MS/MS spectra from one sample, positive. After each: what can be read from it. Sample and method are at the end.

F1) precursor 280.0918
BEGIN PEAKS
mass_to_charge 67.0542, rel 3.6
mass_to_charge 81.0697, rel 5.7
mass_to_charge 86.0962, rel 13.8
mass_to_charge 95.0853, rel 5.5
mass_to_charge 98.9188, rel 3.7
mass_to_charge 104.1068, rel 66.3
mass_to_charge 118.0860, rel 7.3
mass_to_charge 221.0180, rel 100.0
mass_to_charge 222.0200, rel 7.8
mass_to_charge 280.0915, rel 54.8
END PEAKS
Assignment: Best structure, with high confidence: Glycero-3-phosphocholine, C[N+](C)(C)CCOP(=O)([O-])OCC(O)CO (C8H20NO6P, [M+Na]+). Class: Glycerophospholipids. tR 16 s.
Structure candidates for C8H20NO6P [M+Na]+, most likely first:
- Glycero-3-phosphocholine, C[N+](C)(C)CCOP(=O)([O-])OCC(O)CO (0.94)
- other (0.06)
Annotated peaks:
- 280.0915 = C8H20NNaO6P+ (precursor)
- 221.0180 = C5H11NaO6P+ from *CCOP(=O)([O-])OCC(O)CO
- 118.0860 = C5H12NO2+
- 104.1068 = C5H14NO+ choline
- 95.0853 = C7H11+
- 86.0962 = C5H12N+
- 81.0697 = C6H9+

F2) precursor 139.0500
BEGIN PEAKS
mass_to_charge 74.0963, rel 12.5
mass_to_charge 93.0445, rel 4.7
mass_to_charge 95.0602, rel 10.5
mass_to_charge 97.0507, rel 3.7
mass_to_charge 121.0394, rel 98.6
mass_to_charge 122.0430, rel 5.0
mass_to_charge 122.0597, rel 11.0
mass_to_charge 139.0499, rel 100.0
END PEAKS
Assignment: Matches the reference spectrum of Urocanic acid. Formula C6H6N2O2, ion [M+H]+, structure OC(=O)C=Cc1c[nH]cn1. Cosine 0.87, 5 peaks. tR 17 s.
Annotated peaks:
- 139.0499 = C6H7N2O2+ (precursor)
- 121.0394 = C6H5N2O+
- 95.0602 = C5H7N2+
- 93.0445 = C5H5N2+

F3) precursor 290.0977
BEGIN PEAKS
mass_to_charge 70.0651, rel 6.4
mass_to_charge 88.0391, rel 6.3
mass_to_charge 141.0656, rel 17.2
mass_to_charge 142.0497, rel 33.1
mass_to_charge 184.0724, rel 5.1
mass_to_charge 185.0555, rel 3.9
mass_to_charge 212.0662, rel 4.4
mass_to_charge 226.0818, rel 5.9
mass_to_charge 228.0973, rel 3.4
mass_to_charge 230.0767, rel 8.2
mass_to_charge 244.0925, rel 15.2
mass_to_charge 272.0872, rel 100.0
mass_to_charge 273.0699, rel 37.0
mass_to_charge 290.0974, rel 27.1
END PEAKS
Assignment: Ion formula C10H16N3O7+; adduct and structure open. tR 18 s.
Annotated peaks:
- 290.0974 = C10H16N3O7+ (precursor)
- 272.0872 = C10H14N3O6+
- 244.0925 = C9H14N3O5+
- 230.0767 = C8H12N3O5+
- 226.0818 = C9H12N3O4+
- 212.0662 = C8H10N3O4+
- 142.0497 = C6H8NO3+
- 141.0656 = C6H9N2O2+
- 88.0391 = C3H6NO2+
- 70.0651 = C4H8N+

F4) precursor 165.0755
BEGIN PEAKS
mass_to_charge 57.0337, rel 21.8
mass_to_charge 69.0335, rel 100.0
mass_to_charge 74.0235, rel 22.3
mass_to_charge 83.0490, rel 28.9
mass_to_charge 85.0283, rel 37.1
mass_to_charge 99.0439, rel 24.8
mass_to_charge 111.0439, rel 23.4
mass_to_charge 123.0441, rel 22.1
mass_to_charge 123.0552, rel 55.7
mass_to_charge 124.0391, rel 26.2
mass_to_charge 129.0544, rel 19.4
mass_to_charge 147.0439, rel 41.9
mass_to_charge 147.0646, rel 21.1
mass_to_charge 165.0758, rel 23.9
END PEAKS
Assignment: Ion formula C6H13O5+; adduct and structure open. tR 19 s.
Structure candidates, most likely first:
- Mannitol, OCC(O)C(O)C(O)C(O)CO as [M+H-H2O]+ (0.09)
- 1,5-anhydro-glucitol, OCC1OCC(O)C(O)C1O as [M+H]+ (0.09)
- 2-[(1R)-1,2-dihydroxyethyl]oxolane-3,4-diol, OCC(O)C1OCC(O)C1O as [M+H]+ (0.07)
- 3,4,5-trihydroxy-2-(hydroxymethyl)pentanal, O=CC(CO)C(O)C(O)CO as [M+H]+ (0.05)
- other (0.70)
Annotated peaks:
- 165.0758 = C6H13O5+ (precursor)
- 147.0646 = C6H11O4+
- 129.0544 = C6H9O3+
- 111.0439 = C6H7O2+
- 99.0439 = C5H7O2+
- 85.0283 = C4H5O2+
- 83.0490 = C5H7O+
- 69.0335 = C4H5O+
- 57.0337 = C3H5O+

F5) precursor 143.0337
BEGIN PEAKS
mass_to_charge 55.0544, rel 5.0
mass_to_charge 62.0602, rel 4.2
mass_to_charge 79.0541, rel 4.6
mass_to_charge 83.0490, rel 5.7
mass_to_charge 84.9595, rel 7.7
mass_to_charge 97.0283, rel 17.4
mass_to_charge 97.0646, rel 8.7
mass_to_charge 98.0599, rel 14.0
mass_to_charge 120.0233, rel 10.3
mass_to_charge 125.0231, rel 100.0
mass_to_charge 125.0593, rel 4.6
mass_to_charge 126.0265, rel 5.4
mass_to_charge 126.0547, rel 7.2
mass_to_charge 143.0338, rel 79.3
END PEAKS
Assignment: Ion C6H7O4+, likely [M+H]+ of C6H6O4; structure open. tR 25 s.
Annotated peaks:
- 143.0338 = C6H7O4+ (precursor)
- 125.0231 = C6H5O3+
- 97.0283 = C5H5O2+
- 55.0544 = C4H7+

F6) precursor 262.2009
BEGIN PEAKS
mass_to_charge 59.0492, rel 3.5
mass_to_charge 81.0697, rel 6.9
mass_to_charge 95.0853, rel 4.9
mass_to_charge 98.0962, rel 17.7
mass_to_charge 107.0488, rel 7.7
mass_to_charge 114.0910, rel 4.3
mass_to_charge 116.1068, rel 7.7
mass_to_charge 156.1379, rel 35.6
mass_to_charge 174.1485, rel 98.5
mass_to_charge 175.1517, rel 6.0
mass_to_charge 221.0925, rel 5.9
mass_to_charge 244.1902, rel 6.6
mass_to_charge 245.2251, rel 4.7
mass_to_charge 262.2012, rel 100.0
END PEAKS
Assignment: Ion formula C13H28NO4+; adduct and structure open. tR 31 s.
Annotated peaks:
- 262.2012 = C13H28NO4+ (precursor)
- 244.1902 = C13H26NO3+
- 174.1485 = C9H20NO2+
- 156.1379 = C9H18NO+
- 116.1068 = C6H14NO+
- 114.0910 = C6H12NO+
- 107.0488 = C7H7O+
- 98.0962 = C6H12N+
- 95.0853 = C7H11+
- 81.0697 = C6H9+

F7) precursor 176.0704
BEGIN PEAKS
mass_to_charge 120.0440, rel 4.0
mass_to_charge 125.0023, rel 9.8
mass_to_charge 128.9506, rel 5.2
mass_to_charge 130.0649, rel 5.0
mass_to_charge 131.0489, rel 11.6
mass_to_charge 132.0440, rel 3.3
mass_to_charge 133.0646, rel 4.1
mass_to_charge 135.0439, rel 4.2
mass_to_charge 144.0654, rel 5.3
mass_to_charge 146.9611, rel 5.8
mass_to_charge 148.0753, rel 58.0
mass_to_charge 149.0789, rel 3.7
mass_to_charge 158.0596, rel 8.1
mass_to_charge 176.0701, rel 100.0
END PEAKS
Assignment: Ion formula C10H10NO2+; adduct and structure open. tR 34 s.
Annotated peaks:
- 176.0701 = C10H10NO2+ (precursor)
- 158.0596 = C10H8NO+
- 148.0753 = C9H10NO+
- 135.0439 = C8H7O2+
- 133.0646 = C9H9O+
- 132.0440 = C8H6NO+
- 131.0489 = C9H7O+
- 130.0649 = C9H8N+
- 120.0440 = C7H6NO+

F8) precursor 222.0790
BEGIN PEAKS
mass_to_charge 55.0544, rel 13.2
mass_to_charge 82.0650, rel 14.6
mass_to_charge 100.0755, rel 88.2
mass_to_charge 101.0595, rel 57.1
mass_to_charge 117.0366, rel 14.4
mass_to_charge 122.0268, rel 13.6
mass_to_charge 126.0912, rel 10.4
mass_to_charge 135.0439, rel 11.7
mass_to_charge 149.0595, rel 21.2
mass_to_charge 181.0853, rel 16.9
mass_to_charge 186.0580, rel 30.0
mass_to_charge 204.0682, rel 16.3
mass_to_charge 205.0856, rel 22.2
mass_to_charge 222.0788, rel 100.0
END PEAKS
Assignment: Ion C8H16NO4S+, likely [M+H]+ of C8H15NO4S; structure open. Class: Carboxylic acids and derivatives. tR 35 s.
Structure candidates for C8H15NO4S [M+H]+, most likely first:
- 5-[[(1R)-1-carboxy-2-sulfanylethyl]amino]pentanoic acid, O=C(O)CCCCNC(CS)C(=O)O (0.15)
- other (0.85)
Annotated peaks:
- 222.0788 = C8H16NO4S+ (precursor)
- 204.0682 = C8H14NO3S+
- 186.0580 = C8H12NO2S+
- 135.0439 = C8H7O2+
- 126.0912 = C7H12NO+
- 122.0268 = C3H8NO2S+
- 117.0366 = C5H9OS+
- 101.0595 = C5H9O2+
- 100.0755 = C5H10NO+
- 82.0650 = C5H8N+
- 55.0544 = C4H7+

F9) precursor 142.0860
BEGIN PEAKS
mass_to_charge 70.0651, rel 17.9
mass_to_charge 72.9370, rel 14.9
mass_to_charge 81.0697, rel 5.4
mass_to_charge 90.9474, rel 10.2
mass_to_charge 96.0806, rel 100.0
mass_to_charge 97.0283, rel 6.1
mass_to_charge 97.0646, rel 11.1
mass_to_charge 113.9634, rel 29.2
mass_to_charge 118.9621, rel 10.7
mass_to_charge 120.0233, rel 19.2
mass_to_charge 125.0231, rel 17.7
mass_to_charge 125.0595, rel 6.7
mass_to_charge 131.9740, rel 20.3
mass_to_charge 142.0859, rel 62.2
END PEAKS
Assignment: Ion formula C7H12NO2+; adduct and structure open. tR 48 s.
Annotated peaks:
- 142.0859 = C7H12NO2+ (precursor)
- 125.0595 = C7H9O2+
- 97.0646 = C6H9O+
- 97.0283 = C5H5O2+
- 96.0806 = C6H10N+
- 81.0697 = C6H9+
- 70.0651 = C4H8N+

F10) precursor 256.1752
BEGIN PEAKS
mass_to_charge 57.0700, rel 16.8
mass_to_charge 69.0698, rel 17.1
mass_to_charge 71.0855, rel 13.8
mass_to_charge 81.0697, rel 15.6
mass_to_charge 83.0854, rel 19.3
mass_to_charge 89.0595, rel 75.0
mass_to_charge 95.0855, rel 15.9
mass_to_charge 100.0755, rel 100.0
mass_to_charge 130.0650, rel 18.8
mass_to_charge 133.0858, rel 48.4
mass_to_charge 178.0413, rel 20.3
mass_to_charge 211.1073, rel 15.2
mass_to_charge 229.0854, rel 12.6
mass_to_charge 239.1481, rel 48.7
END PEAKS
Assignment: Ion formula C10H26NO6+; adduct and structure open. tR 50 s.
Annotated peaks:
- 239.1481 = C10H23O6+
- 133.0858 = C6H13O3+
- 95.0855 = C7H11+
- 89.0595 = C4H9O2+
- 83.0854 = C6H11+
- 81.0697 = C6H9+
- 71.0855 = C5H11+
- 69.0698 = C5H9+
- 57.0700 = C4H9+

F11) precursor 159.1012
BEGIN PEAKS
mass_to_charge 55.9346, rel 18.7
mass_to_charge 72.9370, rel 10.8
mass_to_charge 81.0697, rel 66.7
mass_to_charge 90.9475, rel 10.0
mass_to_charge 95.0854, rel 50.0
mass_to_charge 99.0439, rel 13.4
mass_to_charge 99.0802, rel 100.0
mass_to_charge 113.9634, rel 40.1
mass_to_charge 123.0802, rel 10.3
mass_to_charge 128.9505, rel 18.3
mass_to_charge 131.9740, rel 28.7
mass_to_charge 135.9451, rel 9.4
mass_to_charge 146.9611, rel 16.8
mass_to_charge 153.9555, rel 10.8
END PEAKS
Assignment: Ion C8H15O3+, likely [M+H]+ of C8H14O3; structure open. tR 80 s.
Annotated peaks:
- 123.0802 = C8H11O+
- 99.0802 = C6H11O+
- 99.0439 = C5H7O2+
- 95.0854 = C7H11+
- 81.0697 = C6H9+

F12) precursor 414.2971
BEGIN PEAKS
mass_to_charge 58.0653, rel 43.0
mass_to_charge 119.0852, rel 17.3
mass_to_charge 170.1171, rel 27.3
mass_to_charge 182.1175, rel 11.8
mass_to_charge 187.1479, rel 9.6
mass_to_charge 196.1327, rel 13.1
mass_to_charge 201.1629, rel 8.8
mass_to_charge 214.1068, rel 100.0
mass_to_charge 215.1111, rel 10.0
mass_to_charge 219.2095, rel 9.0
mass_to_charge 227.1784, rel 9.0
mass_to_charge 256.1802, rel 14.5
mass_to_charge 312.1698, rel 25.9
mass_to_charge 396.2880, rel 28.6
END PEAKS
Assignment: Precursor ion composition C19H45NO6P+; no structure assigned. tR 93 s.
Annotated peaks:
- 227.1784 = C17H23+
- 219.2095 = C16H27+
- 201.1629 = C15H21+
- 196.1327 = C11H18NO2+
- 187.1479 = C14H19+
- 182.1175 = C10H16NO2+
- 170.1171 = C9H16NO2+
- 119.0852 = C9H11+
- 58.0653 = C3H8N+

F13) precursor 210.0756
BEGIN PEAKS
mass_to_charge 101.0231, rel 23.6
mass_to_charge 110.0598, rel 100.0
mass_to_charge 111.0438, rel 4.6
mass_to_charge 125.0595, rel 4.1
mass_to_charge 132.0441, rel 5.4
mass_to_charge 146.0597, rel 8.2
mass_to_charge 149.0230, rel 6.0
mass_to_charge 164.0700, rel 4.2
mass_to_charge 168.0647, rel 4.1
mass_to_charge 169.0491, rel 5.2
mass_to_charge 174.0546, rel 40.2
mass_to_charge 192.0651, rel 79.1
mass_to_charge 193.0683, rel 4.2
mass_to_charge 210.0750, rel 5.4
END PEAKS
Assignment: Ion C10H12NO4+, likely [M+H]+ of C10H11NO4; structure open. tR 116 s.
Structure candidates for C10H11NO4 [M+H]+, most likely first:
- 4-(2-hydroxyanilino)-4-oxobutanoic acid, O=C(O)CCC(=O)Nc1ccccc1O (0.38)
- 4-(2-amino-5-hydroxyphenyl)-4-oxobutanoic acid, Nc1ccc(O)cc1C(=O)CCC(=O)O (0.06)
- other (0.56)
Annotated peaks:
- 210.0750 = C10H12NO4+ (precursor)
- 192.0651 = C10H10NO3+
- 174.0546 = C10H8NO2+
- 169.0491 = C8H9O4+
- 168.0647 = C8H10NO3+
- 164.0700 = C9H10NO2+
- 149.0230 = C8H5O3+
- 146.0597 = C9H8NO+
- 132.0441 = C8H6NO+
- 125.0595 = C7H9O2+
- 111.0438 = C6H7O2+
- 110.0598 = C6H8NO+
- 101.0231 = C4H5O3+

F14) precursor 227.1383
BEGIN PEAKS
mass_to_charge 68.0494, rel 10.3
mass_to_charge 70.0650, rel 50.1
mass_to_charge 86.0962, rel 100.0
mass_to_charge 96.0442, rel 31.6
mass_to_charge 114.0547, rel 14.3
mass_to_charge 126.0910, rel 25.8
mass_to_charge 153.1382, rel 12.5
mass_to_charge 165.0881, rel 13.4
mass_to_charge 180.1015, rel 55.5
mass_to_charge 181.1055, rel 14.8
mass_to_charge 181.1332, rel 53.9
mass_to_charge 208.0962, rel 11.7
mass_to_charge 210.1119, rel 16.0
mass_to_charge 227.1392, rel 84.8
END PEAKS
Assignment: Ion C11H19N2O3+, likely [M+H]+ of C11H18N2O3; structure open. Class: Carboxylic acids and derivatives. tR 134 s.
Annotated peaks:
- 227.1392 = C11H19N2O3+ (precursor)
- 210.1119 = C11H16NO3+
- 181.1332 = C10H17N2O+
- 180.1015 = C10H14NO2+
- 153.1382 = C9H17N2+
- 126.0910 = C7H12NO+
- 114.0547 = C5H8NO2+
- 96.0442 = C5H6NO+
- 86.0962 = C5H12N+
- 70.0650 = C4H8N+
- 68.0494 = C4H6N+

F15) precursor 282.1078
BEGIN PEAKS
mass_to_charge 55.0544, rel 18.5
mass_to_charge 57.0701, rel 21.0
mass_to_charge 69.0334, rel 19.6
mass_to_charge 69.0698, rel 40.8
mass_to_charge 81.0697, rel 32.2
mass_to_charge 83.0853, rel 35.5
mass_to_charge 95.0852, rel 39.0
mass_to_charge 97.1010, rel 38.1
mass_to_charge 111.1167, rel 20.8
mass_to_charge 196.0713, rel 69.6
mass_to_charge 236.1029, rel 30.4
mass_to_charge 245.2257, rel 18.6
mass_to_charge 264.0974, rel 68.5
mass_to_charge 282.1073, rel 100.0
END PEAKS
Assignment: Tentative composition C12H16N3O5+. tR 158 s.
Annotated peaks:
- 282.1073 = C12H16N3O5+ (precursor)
- 264.0974 = C12H14N3O4+
- 236.1029 = C11H14N3O3+
- 196.0713 = C8H10N3O3+
- 97.1010 = C7H13+
- 95.0852 = C7H11+
- 83.0853 = C6H11+
- 81.0697 = C6H9+
- 69.0698 = C5H9+
- 69.0334 = C4H5O+
- 57.0701 = C4H9+
- 55.0544 = C4H7+

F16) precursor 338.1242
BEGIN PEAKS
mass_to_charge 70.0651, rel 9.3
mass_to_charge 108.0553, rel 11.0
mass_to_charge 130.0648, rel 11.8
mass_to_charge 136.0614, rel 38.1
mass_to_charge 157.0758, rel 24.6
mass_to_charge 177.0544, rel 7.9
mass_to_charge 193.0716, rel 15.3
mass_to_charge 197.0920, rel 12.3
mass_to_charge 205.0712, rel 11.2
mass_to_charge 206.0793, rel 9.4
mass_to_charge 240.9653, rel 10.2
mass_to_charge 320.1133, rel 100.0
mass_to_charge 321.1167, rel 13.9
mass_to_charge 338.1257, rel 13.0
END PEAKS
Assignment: Ion C17H16N5O3+, likely [M+H]+ of C17H15N5O3; structure open. tR 159 s.
Structure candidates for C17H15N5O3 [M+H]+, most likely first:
- O=C1C(=Cc2cnc[nH]2)N=C(O)C2CC3(O)c4ccccc4NC3N12 (in silico) (0.15)
- other (0.85)
Annotated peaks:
- 338.1257 = C17H16N5O3+ (precursor)
- 320.1133 = C17H14N5O2+
- 205.0712 = C9H9N4O2+
- 193.0716 = C8H9N4O2+
- 177.0544 = C10H9O3+
- 157.0758 = C10H9N2+
- 136.0614 = C5H6N5+
- 130.0648 = C9H8N+
- 108.0553 = C5H6N3+
- 70.0651 = C4H8N+

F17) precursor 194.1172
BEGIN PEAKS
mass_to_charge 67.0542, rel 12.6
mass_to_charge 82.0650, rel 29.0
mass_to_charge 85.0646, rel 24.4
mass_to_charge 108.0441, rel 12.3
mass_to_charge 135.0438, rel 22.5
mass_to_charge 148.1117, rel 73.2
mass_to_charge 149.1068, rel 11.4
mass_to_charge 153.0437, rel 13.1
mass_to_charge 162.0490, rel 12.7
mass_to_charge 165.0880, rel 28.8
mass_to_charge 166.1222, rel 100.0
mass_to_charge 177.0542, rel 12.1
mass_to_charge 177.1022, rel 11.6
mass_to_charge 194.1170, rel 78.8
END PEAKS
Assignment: Ion formula C11H16NO2+; adduct and structure open. tR 166 s.
Annotated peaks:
- 194.1170 = C11H16NO2+ (precursor)
- 166.1222 = C10H16NO+
- 148.1117 = C10H14N+
- 135.0438 = C8H7O2+
- 108.0441 = C6H6NO+
- 85.0646 = C5H9O+
- 82.0650 = C5H8N+
- 67.0542 = C5H7+

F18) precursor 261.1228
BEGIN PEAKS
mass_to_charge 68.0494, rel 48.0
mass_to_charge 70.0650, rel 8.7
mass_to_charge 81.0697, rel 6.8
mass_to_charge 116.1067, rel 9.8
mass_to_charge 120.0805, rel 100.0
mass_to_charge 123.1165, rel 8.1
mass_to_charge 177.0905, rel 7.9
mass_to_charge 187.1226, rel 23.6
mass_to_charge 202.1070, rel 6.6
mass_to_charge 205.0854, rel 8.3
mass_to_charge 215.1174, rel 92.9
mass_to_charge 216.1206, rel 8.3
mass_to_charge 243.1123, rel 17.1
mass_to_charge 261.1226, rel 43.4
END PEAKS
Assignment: Ion C14H17N2O3+, likely [M+H]+ of C14H16N2O3; structure open. tR 168 s.
Structure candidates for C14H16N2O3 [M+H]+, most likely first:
- cyclo(-L-Phe-D-6-Hyp), O=C1C(Cc2ccccc2)N=C(O)C2(O)CCCN12 (0.16)
- cyclo(Phe-4-Hyp), O=C1C(Cc2ccccc2)N=C(O)C2CC(O)CN12 (0.06)
- O=C(O)C(Cc1ccccc1)NC(=O)C1CC=CN1 (in silico) (0.05)
- 3S-hydroxylcyclo(S-Pro-S-Phe), O=C1NC(Cc2ccccc2)C(=O)N2C(O)CCC12 (0.05)
- other (0.68)
Annotated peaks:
- 261.1226 = C14H17N2O3+ (precursor)
- 243.1123 = C14H15N2O2+
- 215.1174 = C13H15N2O+
- 205.0854 = C12H13O3+
- 187.1226 = C12H15N2+
- 177.0905 = C11H13O2+
- 120.0805 = C8H10N+
- 81.0697 = C6H9+
- 70.0650 = C4H8N+
- 68.0494 = C4H6N+

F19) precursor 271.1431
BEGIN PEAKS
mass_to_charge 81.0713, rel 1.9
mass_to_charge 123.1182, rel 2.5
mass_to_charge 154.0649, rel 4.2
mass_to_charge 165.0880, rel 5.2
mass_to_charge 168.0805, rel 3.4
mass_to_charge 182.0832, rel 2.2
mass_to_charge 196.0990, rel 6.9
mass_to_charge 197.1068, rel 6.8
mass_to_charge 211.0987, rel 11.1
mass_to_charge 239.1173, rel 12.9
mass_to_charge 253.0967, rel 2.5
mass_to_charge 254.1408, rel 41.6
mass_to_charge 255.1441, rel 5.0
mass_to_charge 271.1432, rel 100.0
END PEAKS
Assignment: Ion C16H19N2O2+, likely [M+H]+ of C16H18N2O2; structure open. tR 173 s.
Annotated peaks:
- 271.1432 = C16H19N2O2+ (precursor)
- 254.1408 = C16H18N2O+•
- 239.1173 = C15H15N2O+
- 211.0987 = C14H13NO+•
- 197.1068 = C13H13N2+
- 196.0990 = C13H12N2+•
- 168.0805 = C12H10N+
- 154.0649 = C11H8N+

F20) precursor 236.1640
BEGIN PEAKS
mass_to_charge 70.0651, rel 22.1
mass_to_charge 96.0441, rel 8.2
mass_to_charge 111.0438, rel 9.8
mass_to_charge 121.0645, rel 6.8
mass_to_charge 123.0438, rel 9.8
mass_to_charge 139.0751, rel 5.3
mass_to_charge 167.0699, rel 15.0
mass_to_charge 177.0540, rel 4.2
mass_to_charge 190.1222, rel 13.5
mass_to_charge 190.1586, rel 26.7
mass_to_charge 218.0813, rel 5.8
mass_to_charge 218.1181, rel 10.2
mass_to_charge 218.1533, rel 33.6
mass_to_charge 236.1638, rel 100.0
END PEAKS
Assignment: Ion formula C14H22NO2+; adduct and structure open. tR 190 s.
Annotated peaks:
- 236.1638 = C14H22NO2+ (precursor)
- 218.1533 = C14H20NO+
- 190.1586 = C13H20N+
- 190.1222 = C12H16NO+
- 139.0751 = C8H11O2+
- 123.0438 = C7H7O2+
- 121.0645 = C8H9O+
- 111.0438 = C6H7O2+
- 96.0441 = C5H6NO+
- 70.0651 = C4H8N+

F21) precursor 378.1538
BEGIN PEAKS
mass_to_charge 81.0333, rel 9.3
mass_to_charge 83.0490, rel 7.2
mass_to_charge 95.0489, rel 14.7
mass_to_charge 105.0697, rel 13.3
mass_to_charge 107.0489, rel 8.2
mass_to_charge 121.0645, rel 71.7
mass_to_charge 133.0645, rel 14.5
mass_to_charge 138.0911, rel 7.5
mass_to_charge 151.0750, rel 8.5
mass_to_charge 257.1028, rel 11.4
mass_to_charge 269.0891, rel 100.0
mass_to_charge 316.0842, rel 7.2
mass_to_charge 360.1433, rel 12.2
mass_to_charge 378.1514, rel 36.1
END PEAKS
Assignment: Tentative composition C19H24NO7+. tR 191 s.
Annotated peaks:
- 378.1514 = C19H24NO7+ (precursor)
- 360.1433 = C19H22NO6+
- 269.0891 = C12H15NO6+•
- 151.0750 = C9H11O2+
- 138.0911 = C8H12NO+
- 133.0645 = C9H9O+
- 121.0645 = C8H9O+
- 107.0489 = C7H7O+
- 105.0697 = C8H9+
- 95.0489 = C6H7O+
- 83.0490 = C5H7O+
- 81.0333 = C5H5O+

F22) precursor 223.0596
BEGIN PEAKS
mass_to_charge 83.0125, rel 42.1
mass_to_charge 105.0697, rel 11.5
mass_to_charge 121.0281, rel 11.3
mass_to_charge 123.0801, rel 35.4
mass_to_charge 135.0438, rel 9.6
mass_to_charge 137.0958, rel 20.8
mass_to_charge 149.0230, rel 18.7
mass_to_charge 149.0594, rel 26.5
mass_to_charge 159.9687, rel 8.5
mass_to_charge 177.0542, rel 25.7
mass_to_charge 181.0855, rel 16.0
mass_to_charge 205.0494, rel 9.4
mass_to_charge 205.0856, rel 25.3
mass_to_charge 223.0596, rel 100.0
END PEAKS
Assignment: Ion C11H11O5+, likely [M+H]+ of C11H10O5; structure open. tR 194 s.
Annotated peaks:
- 223.0596 = C11H11O5+ (precursor)
- 205.0494 = C11H9O4+
- 177.0542 = C10H9O3+
- 149.0594 = C9H9O2+
- 149.0230 = C8H5O3+
- 135.0438 = C8H7O2+
- 123.0801 = C8H11O+
- 121.0281 = C7H5O2+
- 105.0697 = C8H9+
- 83.0125 = C4H3O2+

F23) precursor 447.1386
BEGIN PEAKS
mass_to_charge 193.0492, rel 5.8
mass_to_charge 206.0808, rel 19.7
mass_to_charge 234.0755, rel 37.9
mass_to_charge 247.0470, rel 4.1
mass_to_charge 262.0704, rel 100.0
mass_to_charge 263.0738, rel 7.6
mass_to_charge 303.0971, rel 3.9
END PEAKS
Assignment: [M+H]+ of Trichodermamide C (C21H22N2O9); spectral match. COc1ccc2cc(N(C)C(=O)C3=NOC4C(O)C=CC(O)C4(O)C3)c(=O)oc2c1OC. Belongs to Phenylpropanoids and polyketides > Coumarins and derivatives. tR 197 s.
Annotated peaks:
- 303.0971 = C15H15N2O5+
- 262.0704 = C13H12NO5+ from *C(=O)N(C)c1cc2ccc(OC)c(OC)c2oc1=O
- 234.0755 = C12H12NO4+ from *N(C)c1cc2ccc(OC)c(OC)c2oc1=O
- 206.0808 = C11H12NO3+
- 193.0492 = C10H9O4+

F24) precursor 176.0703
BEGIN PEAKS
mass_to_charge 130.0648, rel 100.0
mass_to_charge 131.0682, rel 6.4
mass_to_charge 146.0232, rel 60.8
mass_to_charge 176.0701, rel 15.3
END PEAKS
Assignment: Ion C10H10NO2+, likely [M+H]+ of C10H9NO2; structure open. tR 200 s.
Structure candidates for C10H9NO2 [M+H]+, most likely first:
- Indole-3-acetic acid, O=C(O)Cc1c[nH]c2ccccc12 (0.50)
- other (0.50)
Annotated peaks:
- 176.0701 = C10H10NO2+ (precursor)
- 130.0648 = C9H8N+

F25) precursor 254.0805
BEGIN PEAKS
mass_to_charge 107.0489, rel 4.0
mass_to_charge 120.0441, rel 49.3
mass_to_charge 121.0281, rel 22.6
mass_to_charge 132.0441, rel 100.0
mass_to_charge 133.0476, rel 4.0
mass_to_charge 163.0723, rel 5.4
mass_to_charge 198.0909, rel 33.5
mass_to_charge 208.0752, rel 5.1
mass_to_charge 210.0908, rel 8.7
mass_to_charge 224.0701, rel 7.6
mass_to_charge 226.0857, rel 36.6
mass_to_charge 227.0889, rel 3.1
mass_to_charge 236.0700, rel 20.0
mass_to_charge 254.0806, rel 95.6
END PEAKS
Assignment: Ion formula C15H12NO3+; adduct and structure open. tR 201 s.
Annotated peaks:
- 254.0806 = C15H12NO3+ (precursor)
- 236.0700 = C15H10NO2+
- 226.0857 = C14H12NO2+
- 224.0701 = C14H10NO2+
- 210.0908 = C14H12NO+
- 208.0752 = C14H10NO+
- 198.0909 = C13H12NO+
- 132.0441 = C8H6NO+
- 121.0281 = C7H5O2+
- 120.0441 = C7H6NO+
- 107.0489 = C7H7O+

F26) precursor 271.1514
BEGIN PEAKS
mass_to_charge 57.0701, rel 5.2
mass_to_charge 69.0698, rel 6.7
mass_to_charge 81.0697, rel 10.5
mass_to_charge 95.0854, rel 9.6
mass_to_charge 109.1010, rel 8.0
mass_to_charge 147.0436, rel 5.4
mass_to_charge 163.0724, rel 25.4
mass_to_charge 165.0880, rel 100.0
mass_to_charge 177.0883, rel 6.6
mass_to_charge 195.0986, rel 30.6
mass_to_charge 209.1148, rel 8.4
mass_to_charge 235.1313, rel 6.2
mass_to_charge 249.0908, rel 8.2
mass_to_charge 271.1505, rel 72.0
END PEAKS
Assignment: Ion formula C12H24NaO5+; adduct and structure open. This ion alone may not settle the call. tR 206 s.
Annotated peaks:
- 271.1505 = C12H24NaO5+ (precursor)
- 209.1148 = C10H18NaO3+
- 195.0986 = C9H16NaO3+
- 165.0880 = C8H14NaO2+
- 109.1010 = C8H13+
- 95.0854 = C7H11+
- 81.0697 = C6H9+
- 69.0698 = C5H9+
- 57.0701 = C4H9+

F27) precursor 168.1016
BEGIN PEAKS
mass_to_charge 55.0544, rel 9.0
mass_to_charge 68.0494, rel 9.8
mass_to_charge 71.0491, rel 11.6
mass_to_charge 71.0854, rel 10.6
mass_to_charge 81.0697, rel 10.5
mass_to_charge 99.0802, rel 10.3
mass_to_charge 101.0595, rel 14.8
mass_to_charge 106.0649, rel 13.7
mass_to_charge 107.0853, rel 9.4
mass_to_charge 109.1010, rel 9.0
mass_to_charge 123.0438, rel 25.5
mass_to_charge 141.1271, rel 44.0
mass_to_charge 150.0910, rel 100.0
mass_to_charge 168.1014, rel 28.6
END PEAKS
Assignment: Ion C9H14NO2+, likely [M+H]+ of C9H13NO2; structure open. tR 207 s.
Structure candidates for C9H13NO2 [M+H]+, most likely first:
- 5-pyrrol-1-ylpentanoic acid, O=C(O)CCCCn1cccc1 (0.26)
- 3-methyl-4-(1H-pyrrol-2-yl)butanoic acid, CC(CC(=O)O)Cc1ccc[nH]1 (0.04)
- other (0.70)
Annotated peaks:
- 168.1014 = C9H14NO2+ (precursor)
- 150.0910 = C9H12NO+
- 123.0438 = C7H7O2+
- 109.1010 = C8H13+
- 107.0853 = C8H11+
- 106.0649 = C7H8N+
- 101.0595 = C5H9O2+
- 99.0802 = C6H11O+
- 81.0697 = C6H9+
- 71.0854 = C5H11+
- 71.0491 = C4H7O+
- 68.0494 = C4H6N+
- 55.0544 = C4H7+

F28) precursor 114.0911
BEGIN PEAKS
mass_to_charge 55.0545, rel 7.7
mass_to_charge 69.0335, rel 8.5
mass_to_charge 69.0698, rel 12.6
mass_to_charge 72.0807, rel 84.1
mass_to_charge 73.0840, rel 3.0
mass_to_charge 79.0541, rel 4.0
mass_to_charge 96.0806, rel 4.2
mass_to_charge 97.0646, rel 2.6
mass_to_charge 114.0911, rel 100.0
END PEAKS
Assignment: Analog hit: beta-Homovaline | CC(C)C(N)CC(=O)O | [M+H]+ | delta -18.0106 | -H2O. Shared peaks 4, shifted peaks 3. That gives C6H12NO+. Probably water lost: an anhydro form, or an in-source dehydration ion of the same compound; the site is not known. Treat the relationship as a lead only. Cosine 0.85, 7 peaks. tR 214 s.
Annotated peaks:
- 114.0911 = C6H12NO+ (precursor)
- 97.0646 = C6H9O+
- 79.0541 = C6H7+
- 72.0807 = C4H10N+
- 69.0698 = C5H9+
- 55.0545 = C4H7+

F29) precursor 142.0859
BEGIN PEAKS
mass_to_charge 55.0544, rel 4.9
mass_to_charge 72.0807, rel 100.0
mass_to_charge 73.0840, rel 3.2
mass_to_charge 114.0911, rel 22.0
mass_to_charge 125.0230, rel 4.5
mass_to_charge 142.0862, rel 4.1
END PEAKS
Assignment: Ion formula C7H12NO2+; adduct and structure open. tR 215 s.
Annotated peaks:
- 142.0862 = C7H12NO2+ (precursor)
- 114.0911 = C6H12NO+
- 72.0807 = C4H10N+
- 55.0544 = C4H7+

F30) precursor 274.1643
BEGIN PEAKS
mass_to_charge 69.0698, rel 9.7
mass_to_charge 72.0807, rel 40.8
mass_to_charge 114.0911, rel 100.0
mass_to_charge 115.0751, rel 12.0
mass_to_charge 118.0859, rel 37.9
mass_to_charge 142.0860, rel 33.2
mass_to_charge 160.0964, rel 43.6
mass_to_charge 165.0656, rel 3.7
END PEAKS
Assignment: Ion C13H24NO5+, likely [M+H]+ of C13H23NO5; structure open. Class: Carboxylic acids and derivatives. tR 215 s.
Annotated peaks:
- 160.0964 = C7H14NO3+
- 142.0860 = C7H12NO2+
- 118.0859 = C5H12NO2+
- 115.0751 = C6H11O2+
- 114.0911 = C6H12NO+
- 72.0807 = C4H10N+
- 69.0698 = C5H9+

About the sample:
Organism listed for the study: Alternaria
Mass spectrometer: Q Exactive
Time: 3 weeks
Material: fungal culture extract
Method: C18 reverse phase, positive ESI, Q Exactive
Extract: ethyl acetate
Title: Chemical and Genetic Fungal Diversity
